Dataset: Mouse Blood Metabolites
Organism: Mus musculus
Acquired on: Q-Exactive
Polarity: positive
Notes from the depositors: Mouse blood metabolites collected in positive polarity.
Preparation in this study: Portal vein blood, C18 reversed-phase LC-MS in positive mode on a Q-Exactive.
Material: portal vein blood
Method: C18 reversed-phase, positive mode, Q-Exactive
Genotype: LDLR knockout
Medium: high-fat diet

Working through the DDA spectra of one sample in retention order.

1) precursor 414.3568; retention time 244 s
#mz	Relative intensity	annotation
60.0813	0.12	C3H10N+
85.0285	1.00	C4H5O2+
86.0325	0.05
119.0857	0.08	C9H11+
184.0765	0.05
355.2916	0.05
357.1571	0.05
414.3573	0.39	C24H48NO4+ (precursor)
ID: The ion is C24H48NO4+. Class: Fatty Acyls.

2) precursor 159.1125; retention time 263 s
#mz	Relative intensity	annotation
55.9349	0.25
59.0608	0.13	C2H7N2+
70.0654	0.33	C4H8N+ loss of C3H7NO2
72.0810	1.00	C4H10N+ loss of C3H5NO2
79.0300	0.14	C4H3N2+ loss of C3H12O2
87.0553	0.20	C3H7N2O+ loss of C4H8O
93.0447	0.13	C5H5N2+ loss of C2H10O2
97.0760	0.15	C5H9N2+ loss of C2H6O2
98.0602	0.19	C5H8NO+ loss of C2H7NO
98.0965	0.27	C6H12N+ loss of CH3NO2
99.0552	0.13	C4H7N2O+ loss of C3H8O
100.0757	0.29	C5H10NO+ loss of C2H5NO
107.9505	0.14
113.1074	0.23	C6H13N2+ loss of CH2O2
114.0915	0.30	C6H12NO+ loss of CH3NO
115.0868	0.41	C5H11N2O+ loss of C2H4O
116.0707	0.51	C5H10NO2+ loss of C2H5N
120.0558	0.47
121.0638	0.13
128.9509	0.31
131.9760	0.15
135.9456	0.18
138.0665	0.18
141.1023	0.18	C7H13N2O+ loss of H2O
143.1180	0.22
146.9615	0.25
153.9581	0.17
159.1150	0.22
ID: Likely formula C7H14N2O2 ([M+H]+, ion C7H15N2O2+).
Ranked candidates for C7H14N2O2 [M+H]+: CC(=O)C(=O)NCCCCN (in silico): 0.15; CC(=N)CCCC(N)C(=O)O (in silico): 0.03; not listed: 0.82

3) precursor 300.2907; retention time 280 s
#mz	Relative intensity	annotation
57.0703	0.13	C4H9+
62.0604	1.00	C2H8NO+
67.0549	0.03
69.0707	0.06	C5H9+
71.0858	0.11	C5H11+
81.0700	0.09	C6H9+
83.0863	0.05	C6H11+
85.1019	0.05	C6H13+
95.0855	0.12	C7H11+
97.1022	0.04	C7H13+
107.0867	0.07	C8H11+
109.1012	0.10	C8H13+
121.1025	0.06
123.1184	0.06
133.1030	0.05
147.1190	0.05
159.1187	0.05
161.1346	0.05
163.1500	0.03
173.1328	0.09
175.1504	0.07
187.1507	0.05
189.1666	0.03
201.1678	0.05
213.1663	0.04
282.2820	0.03
283.2457	0.25
300.2897	0.11	C18H38NO2+ (precursor)
ID: N-acylethanolamine; NAE 16:0; C18H37NO2; [M+H]+.

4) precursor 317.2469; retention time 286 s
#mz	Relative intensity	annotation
55.0547	0.22	C4H7+
67.0545	0.58	C5H7+
69.0702	0.27	C5H9+
79.0543	0.21	C6H7+
81.0700	0.66	C6H9+
91.0542	0.45	C7H7+
93.0699	0.31	C7H9+
95.0855	0.45	C7H11+
105.0699	0.77	C8H9+
117.0699	0.32	C9H9+
119.0857	0.50	C9H11+
129.0699	0.36	C10H9+
131.0857	0.78	C10H11+
133.1013	0.30	C10H13+
145.1013	0.53	C11H13+
149.0962	0.24	C10H13O+
157.1012	0.38	C12H13+
159.1168	0.27	C12H15+
173.1326	0.25	C13H17+
183.1170	0.39
187.1120	0.22	C13H15O+
197.1327	0.22
201.1276	0.38	C14H17O+
201.1640	0.25	C15H21+
243.2104	0.23	C18H27+ loss of C3H6O2
267.2101	0.31	C20H27+ loss of CH6O2
285.2207	0.50	C20H29O+ loss of CH4O
317.2469	1.00	C21H33O2+ (precursor)
ID: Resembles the [M+H-H2O]+ spectrum of FA 20:4;O (m/z 303.2319); the precursor differs by +CH2. That gives C21H33O2+. Suggests one more CH2 (methylated form or homolog). Treat the relationship as a lead only.

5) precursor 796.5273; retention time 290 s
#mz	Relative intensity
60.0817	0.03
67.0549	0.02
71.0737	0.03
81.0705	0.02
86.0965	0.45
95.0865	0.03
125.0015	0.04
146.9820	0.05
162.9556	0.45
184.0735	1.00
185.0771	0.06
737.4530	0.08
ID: Not annotated.

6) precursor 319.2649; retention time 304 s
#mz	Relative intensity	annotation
57.0703	0.33	C4H9+
67.0546	0.29	C5H7+
69.0703	0.27	C5H9+
79.0551	0.25	C6H7+
81.0700	0.49	C6H9+
83.0856	0.23	C6H11+
91.0542	0.44	C7H7+
93.0699	0.54	C7H9+
95.0855	0.38	C7H11+
105.0699	0.70	C8H9+
107.0856	0.35	C8H11+
119.0857	0.86	C9H11+
121.1013	0.54	C9H13+
131.0858	0.33	C10H11+
133.1014	1.00	C10H13+
145.1013	0.25	C11H13+
147.0807	0.25	C10H11O+
147.1169	0.66	C11H15+
149.0963	0.22	C10H13O+
161.0960	0.44	C11H13O+
171.1168	0.32	C13H15+
175.1120	0.48	C12H15O+
189.1275	0.23	C13H17O+
203.1796	0.35	C15H23+
245.2263	0.41	C18H29+ loss of C3H6O2
269.2257	0.31	C20H29+ loss of CH6O2
287.2363	0.77	C20H31O+ loss of CH4O
319.2627	0.73	C21H35O2+ (precursor)
ID: The ion is C21H35O2+.

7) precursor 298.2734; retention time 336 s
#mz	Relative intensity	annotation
55.0551	0.06	C4H7+
57.0703	0.26	C4H9+
67.0545	0.07	C5H7+
69.0701	0.13	C5H9+
71.0858	0.21	C5H11+
81.0700	0.15	C6H9+
83.0856	0.15	C6H11+
85.1013	0.11	C6H13+
89.0597	0.04
93.0700	0.03	C7H9+
95.0855	0.17	C7H11+
97.1012	0.11	C7H13+
103.0765	0.04	C5H11O2+
107.0857	0.04	C8H11+
109.1012	0.10	C8H13+
111.1168	0.04	C8H15+
121.1012	0.05	C9H13+
123.1184	0.06
133.1016	0.03	C10H13+
135.1172	0.04	C10H15+
149.1326	0.03	C11H17+
163.1504	0.04
254.2480	0.03	C16H32NO+ loss of C2H4O
257.2468	0.17	C16H33O2+ loss of C2H3N
258.2546	0.04
280.2628	0.09	C18H34NO+ loss of H2O
281.2306	0.03
298.2732	1.00	C18H36NO2+ (precursor)
ID: The ion is C18H36NO2+.

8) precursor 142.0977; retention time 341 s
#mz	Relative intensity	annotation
56.0500	0.45	C3H6N+ loss of C3H6N2O
58.0656	0.24	C3H8N+ loss of C3H4N2O
59.0608	0.92	C2H7N2+ loss of C4H5NO
60.0448	0.20	C2H6NO+ loss of C4H6N2
70.0654	0.49	C4H8N+ loss of C2H4N2O
72.0810	0.51	C4H10N+ loss of C2H2N2O
72.9373	0.18
83.0604	0.46	C4H7N2+ loss of C2H5NO
84.0445	0.20	C4H6NO+ loss of C2H6N2
84.0808	0.57	C5H10N+ loss of CH2N2O
85.0761	0.22	C4H9N2+ loss of C2H3NO
97.0760	0.39	C5H9N2+ loss of CH3NO
98.0601	0.37	C5H8NO+ loss of CH4N2
98.0723	0.28	C4H8N3+ loss of C2H4O
98.0964	0.56
99.0553	0.31	C4H7N2O+ loss of C2H5N
99.0917	0.46	C5H11N2+ loss of HNCO
100.0764	0.24	C5H10NO+ loss of CH2N2
100.0869	1.00	C4H10N3+ loss of C2H2O
100.1120	0.26
101.0710	0.37	C4H9N2O+ loss of C2H3N
111.0917	0.38
113.9638	0.48
118.9675	0.22
125.0711	0.22	C6H9N2O+ loss of NH3
125.1075	0.59
131.9744	0.23
142.0994	0.44
ID: The ion is C6H12N3O+.

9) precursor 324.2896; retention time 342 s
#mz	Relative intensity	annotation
55.0547	0.09	C4H7+
57.0703	0.32	C4H9+
67.0545	0.10	C5H7+
69.0701	0.30	C5H9+
71.0858	0.25	C5H11+
81.0700	0.26	C6H9+
83.0856	0.29	C6H11+
85.1013	0.18	C6H13+
93.0699	0.10	C7H9+
95.0855	0.29	C7H11+
97.0648	0.09	C6H9O+
97.1012	0.25	C7H13+
107.0856	0.12	C8H11+
109.1013	0.18	C8H13+
111.0805	0.08	C7H11O+
111.1170	0.09	C8H15+
121.1013	0.17	C9H13+
123.1169	0.09	C9H15+
125.0964	0.07	C8H13O+
135.1169	0.21	C10H15+
139.1120	0.10	C9H15O+
149.1326	0.15	C11H17+
153.1273	0.08	C10H17O+
163.1480	0.10	C12H19+
177.1640	0.08	C13H21+
247.2417	0.22	C18H31+ loss of C2H7NO2
265.2521	0.19	C18H33O+ loss of C2H5NO
324.2891	1.00	C20H38NO2+ (precursor)
ID: The ion is C20H38NO2+.

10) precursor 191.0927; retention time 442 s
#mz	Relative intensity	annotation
67.0294	0.31	C3H3N2+
68.0498	0.07	C4H6N+
80.0496	0.14	C5H6N+
81.0450	0.07	C4H5N2+
83.0605	0.07	C4H7N2+
95.0603	0.06	C5H7N2+ loss of C4H4N2O
97.0761	0.06	C5H9N2+ loss of C4H2N2O
107.0606	0.07	C6H7N2+ loss of C3H4N2O
108.0558	0.12	C5H6N3+ loss of C4H5NO
109.0761	0.14	C6H9N2+ loss of C3H2N2O
110.0715	0.18	C5H8N3+ loss of C4H3NO
111.0794	0.06
112.0871	0.07
122.0716	0.08	C6H8N3+ loss of C3H3NO
124.0872	0.14	C6H10N3+ loss of C3HNO
125.0822	0.05	C5H9N4+ loss of C4H2O
134.0715	0.08	C7H8N3+ loss of C2H3NO
136.0872	0.05	C7H10N3+ loss of C2HNO
148.0868	0.07	C8H10N3+ loss of HNCO
149.0822	1.00	C7H9N4+ loss of C2H2O
150.0866	0.09
150.1027	0.13
151.0981	0.16
163.0979	0.05	C8H11N4+ loss of CO
167.0066	0.06
173.0821	0.05	C9H9N4+ loss of H2O
175.0978	0.09
191.0930	0.10	C9H11N4O+ (precursor)
ID: Likely formula C9H10N4O ([M+H]+, ion C9H11N4O+).
